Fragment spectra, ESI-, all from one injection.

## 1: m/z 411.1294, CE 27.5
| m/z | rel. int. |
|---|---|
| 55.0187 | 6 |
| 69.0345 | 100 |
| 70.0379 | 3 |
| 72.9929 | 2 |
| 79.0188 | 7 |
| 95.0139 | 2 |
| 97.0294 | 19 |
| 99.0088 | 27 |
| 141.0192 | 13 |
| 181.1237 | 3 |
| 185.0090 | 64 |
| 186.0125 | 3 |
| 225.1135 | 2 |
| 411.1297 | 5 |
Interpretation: Likely formula C19H24O10 ([M-H]-, ion C19H23O10-).
Peak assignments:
m/z 55.0187 C3H3O-
m/z 69.0345 C4H5O-
m/z 79.0188 C5H3O-
m/z 97.0294 C5H5O2-
m/z 99.0088 C4H3O3-
m/z 141.0192 C6H5O4-
m/z 185.0090 C7H5O6-
m/z 411.1297 C19H23O10- precursor

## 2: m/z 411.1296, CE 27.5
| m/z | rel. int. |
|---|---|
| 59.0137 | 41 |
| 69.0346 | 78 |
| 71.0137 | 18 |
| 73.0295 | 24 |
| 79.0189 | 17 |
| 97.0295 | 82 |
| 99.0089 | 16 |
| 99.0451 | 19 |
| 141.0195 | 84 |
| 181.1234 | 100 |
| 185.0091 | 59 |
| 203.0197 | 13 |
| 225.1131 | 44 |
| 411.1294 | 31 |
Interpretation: Ion formula C19H23O10-; adduct and structure open.
Peak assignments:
m/z 59.0137 C2H3O2-
m/z 69.0346 C4H5O-
m/z 71.0137 C3H3O2-
m/z 73.0295 C3H5O2-
m/z 79.0189 C5H3O-
m/z 97.0295 C5H5O2-
m/z 99.0089 C4H3O3-
m/z 99.0451 C5H7O2-
m/z 141.0195 C6H5O4-
m/z 181.1234 C11H17O2-
m/z 185.0091 C7H5O6-
m/z 203.0197 C7H7O7-
m/z 225.1131 C12H17O4- (C7H6O6 lost)
m/z 411.1294 C19H23O10- precursor

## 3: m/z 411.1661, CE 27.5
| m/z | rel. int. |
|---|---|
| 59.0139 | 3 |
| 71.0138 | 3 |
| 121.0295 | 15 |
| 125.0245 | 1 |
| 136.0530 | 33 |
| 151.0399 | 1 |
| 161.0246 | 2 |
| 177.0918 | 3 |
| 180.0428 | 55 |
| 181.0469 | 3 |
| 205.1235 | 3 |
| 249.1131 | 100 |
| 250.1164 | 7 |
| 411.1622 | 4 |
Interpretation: Likely formula C20H28O9 ([M-H]-, ion C20H27O9-). Class: Organooxygen compounds.
Peak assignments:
m/z 121.0295 C7H5O2-
m/z 136.0530 C8H8O2-•
m/z 180.0428 C9H8O4-•
m/z 249.1131 C14H17O4- (C6H10O5 lost)
m/z 411.1622 C20H27O9- precursor

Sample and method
Study organism: Ficus carica
MS platform: Q Exactive
Title: Reference metabolome of Ficus carica, several tissues, redundant spectra removed
